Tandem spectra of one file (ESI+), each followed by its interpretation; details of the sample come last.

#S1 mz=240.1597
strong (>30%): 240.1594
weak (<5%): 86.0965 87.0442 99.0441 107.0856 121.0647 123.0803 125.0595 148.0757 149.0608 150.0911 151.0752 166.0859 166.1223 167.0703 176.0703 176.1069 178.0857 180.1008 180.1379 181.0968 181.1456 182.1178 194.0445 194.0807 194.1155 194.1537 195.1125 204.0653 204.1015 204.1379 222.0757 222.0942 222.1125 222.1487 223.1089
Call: Composition C13H22NO3+; not identified further. Elutes at 70 s.
Assigned peaks: m/z 86.0965 C5H12N+ | m/z 87.0442 C4H7O2+ | m/z 99.0441 C5H7O2+ | m/z 107.0856 C8H11+ | m/z 121.0647 C8H9O+ | m/z 125.0595 C7H9O2+ | m/z 150.0911 C9H12NO+ | m/z 151.0752 C9H11O2+ | m/z 166.0859 C9H12NO2+ | m/z 166.1223 C10H16NO+ | m/z 167.0703 C9H11O3+ | m/z 176.1069 C11H14NO+ | m/z 178.0857 C10H12NO2+ | m/z 180.1379 C11H18NO+ | m/z 182.1178 C10H16NO2+ | m/z 194.1537 C12H20NO+ | m/z 204.1379 C13H18NO+ | m/z 222.1487 C13H20NO2+ | m/z 240.1594 C13H22NO3+ precursor

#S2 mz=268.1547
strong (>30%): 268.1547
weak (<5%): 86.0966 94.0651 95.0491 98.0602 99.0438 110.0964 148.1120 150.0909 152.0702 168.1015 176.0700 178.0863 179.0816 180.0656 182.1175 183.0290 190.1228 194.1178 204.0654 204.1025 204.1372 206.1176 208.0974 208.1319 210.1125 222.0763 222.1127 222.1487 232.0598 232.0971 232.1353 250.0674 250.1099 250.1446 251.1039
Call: Composition C14H22NO4+; not identified further. This ion alone may not settle the call. Elutes at 71 s.
Assigned peaks: m/z 86.0966 C5H12N+ | m/z 94.0651 C6H8N+ | m/z 95.0491 C6H7O+ | m/z 98.0602 C5H8NO+ | m/z 99.0438 C5H7O2+ | m/z 110.0964 C7H12N+ | m/z 148.1120 C10H14N+ | m/z 150.0909 C9H12NO+ | m/z 152.0702 C8H10NO2+ | m/z 168.1015 C9H14NO2+ | m/z 178.0863 C10H12NO2+ | m/z 180.0656 C9H10NO3+ | m/z 182.1175 C10H16NO2+ | m/z 190.1228 C12H16NO+ | m/z 194.1178 C11H16NO2+ | m/z 204.1025 C12H14NO2+ | m/z 206.1176 C12H16NO2+ | m/z 208.0974 C11H14NO3+ | m/z 210.1125 C11H16NO3+ | m/z 222.1127 C12H16NO3+ | m/z 222.1487 C13H20NO2+ | m/z 250.1446 C14H20NO3+ | m/z 268.1547 C14H22NO4+ precursor

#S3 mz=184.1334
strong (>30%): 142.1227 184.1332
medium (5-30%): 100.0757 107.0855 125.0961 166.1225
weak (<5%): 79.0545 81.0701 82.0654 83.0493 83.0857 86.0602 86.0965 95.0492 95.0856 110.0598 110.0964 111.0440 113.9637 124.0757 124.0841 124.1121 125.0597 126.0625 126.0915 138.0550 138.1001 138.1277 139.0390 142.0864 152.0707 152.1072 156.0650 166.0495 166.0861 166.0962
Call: Composition C10H18NO2+; not identified further. Elutes at 67 s.
Assigned peaks: m/z 83.0857 C6H11+ | m/z 86.0602 C4H8NO+ | m/z 95.0492 C6H7O+ | m/z 100.0757 C5H10NO+ | m/z 107.0855 C8H11+ | m/z 110.0598 C6H8NO+ | m/z 124.0757 C7H10NO+ | m/z 124.1121 C8H14N+ | m/z 125.0597 C7H9O2+ | m/z 125.0961 C8H13O+ | m/z 126.0915 C7H12NO+ | m/z 138.1277 C9H16N+ | m/z 142.0864 C7H12NO2+ | m/z 142.1227 C8H16NO+ | m/z 166.1225 C10H16NO+ | m/z 184.1332 C10H18NO2+ precursor

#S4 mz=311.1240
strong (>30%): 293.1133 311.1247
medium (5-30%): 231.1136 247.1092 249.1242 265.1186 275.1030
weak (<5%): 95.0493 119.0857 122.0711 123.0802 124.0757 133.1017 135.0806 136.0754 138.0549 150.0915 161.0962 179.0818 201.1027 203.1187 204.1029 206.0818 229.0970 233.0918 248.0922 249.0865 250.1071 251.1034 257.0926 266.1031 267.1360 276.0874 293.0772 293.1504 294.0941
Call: C14H19N2O6+; most likely C14H18N2O6 as [M+H]+. No structure assigned. Elutes at 70 s.
Assigned peaks: m/z 201.1027 C12H13N2O+ | m/z 203.1187 C12H15N2O+ | m/z 204.1029 C12H14NO2+ | m/z 206.0818 C11H12NO3+ | m/z 229.0970 C13H13N2O2+ | m/z 231.1136 C13H15N2O2+ | m/z 233.0918 C12H13N2O3+ | m/z 248.0922 C13H14NO4+ | m/z 249.0865 C12H13N2O4+ | m/z 249.1242 C13H17N2O3+ | m/z 251.1034 C12H15N2O4+ | m/z 257.0926 C14H13N2O3+ | m/z 265.1186 C13H17N2O4+ | m/z 266.1031 C13H16NO5+ | m/z 275.1030 C14H15N2O4+ | m/z 276.0874 C14H14NO5+ | m/z 293.1133 C14H17N2O5+ | m/z 311.1247 C14H19N2O6+ precursor

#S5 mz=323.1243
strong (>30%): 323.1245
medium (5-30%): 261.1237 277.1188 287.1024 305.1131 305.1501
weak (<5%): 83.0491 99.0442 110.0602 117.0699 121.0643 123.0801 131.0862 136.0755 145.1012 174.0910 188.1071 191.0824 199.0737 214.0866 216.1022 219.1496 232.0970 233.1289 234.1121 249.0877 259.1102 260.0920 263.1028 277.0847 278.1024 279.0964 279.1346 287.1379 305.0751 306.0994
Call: Composition C15H19N2O6+; not identified further. Elutes at 74 s.
Assigned peaks: m/z 83.0491 C5H7O+ | m/z 99.0442 C5H7O2+ | m/z 110.0602 C6H8NO+ | m/z 117.0699 C9H9+ | m/z 121.0643 C8H9O+ | m/z 131.0862 C10H11+ | m/z 136.0755 C8H10NO+ | m/z 145.1012 C11H13+ | m/z 174.0910 C11H12NO+ | m/z 188.1071 C12H14NO+ | m/z 191.0824 C10H11N2O2+ | m/z 214.0866 C13H12NO2+ | m/z 216.1022 C13H14NO2+ | m/z 232.0970 C13H14NO3+ | m/z 233.1289 C13H17N2O2+ | m/z 234.1121 C13H16NO3+ | m/z 249.0877 C12H13N2O4+ | m/z 260.0920 C14H14NO4+ | m/z 261.1237 C14H17N2O3+ | m/z 263.1028 C13H15N2O4+ | m/z 277.1188 C14H17N2O4+ | m/z 278.1024 C14H16NO5+ | m/z 279.1346 C14H19N2O4+ | m/z 287.1024 C15H15N2O4+ | m/z 305.1131 C15H17N2O5+ | m/z 323.1245 C15H19N2O6+ precursor

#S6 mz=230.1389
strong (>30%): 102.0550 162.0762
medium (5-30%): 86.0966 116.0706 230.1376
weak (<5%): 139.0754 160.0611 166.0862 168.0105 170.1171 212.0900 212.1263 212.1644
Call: C11H20NO4+; most likely C11H19NO4 as [M+H]+. No structure assigned. Elutes at 78 s.
Assigned peaks: m/z 86.0966 C5H12N+ | m/z 102.0550 C4H8NO2+ | m/z 116.0706 C5H10NO2+ | m/z 162.0762 C6H12NO4+ | m/z 230.1376 C11H20NO4+ precursor

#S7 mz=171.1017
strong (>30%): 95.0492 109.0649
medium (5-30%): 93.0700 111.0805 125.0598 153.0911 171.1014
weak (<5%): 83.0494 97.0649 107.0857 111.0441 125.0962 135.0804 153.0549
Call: Composition C9H15O3+; not identified further. Elutes at 78 s.
Structure candidates for C9H14O3 [M+H]+, most likely first: nonane-2,5,8-trione, CC(=O)CCC(=O)CCC(C)=O, p=0.11 | other, p=0.89
Assigned peaks: m/z 93.0700 C7H9+ | m/z 95.0492 C6H7O+ | m/z 109.0649 C7H9O+ | m/z 111.0805 C7H11O+ | m/z 125.0598 C7H9O2+ | m/z 153.0911 C9H13O2+ | m/z 171.1014 C9H15O3+ precursor

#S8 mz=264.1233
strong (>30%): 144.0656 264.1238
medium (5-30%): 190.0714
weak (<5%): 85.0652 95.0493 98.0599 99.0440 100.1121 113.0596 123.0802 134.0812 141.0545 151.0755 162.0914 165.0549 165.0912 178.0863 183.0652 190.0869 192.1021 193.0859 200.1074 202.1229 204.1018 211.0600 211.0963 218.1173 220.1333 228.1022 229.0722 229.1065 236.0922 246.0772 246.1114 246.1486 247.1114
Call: Composition C14H18NO4+; not identified further. Elutes at 81 s.
Assigned peaks: m/z 99.0440 C5H7O2+ | m/z 144.0656 C6H10NO3+ | m/z 151.0755 C9H11O2+ | m/z 165.0912 C10H13O2+ | m/z 200.1074 C13H14NO+ | m/z 211.0963 C11H15O4+ | m/z 218.1173 C13H16NO2+ | m/z 264.1238 C14H18NO4+ precursor

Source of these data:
Source given for the study: environmental samples
Instrument: Q Exactive
Preparation in this study: DOM solid-phase extracted on PPL cartridges, eluted with methanol; LC-MS on Q Exactive.
Material: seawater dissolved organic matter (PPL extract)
Extract: PPL solid-phase extraction, methanol
Setting: water depth 2 m
Title: DOM - Patagonia Fjord
Tags: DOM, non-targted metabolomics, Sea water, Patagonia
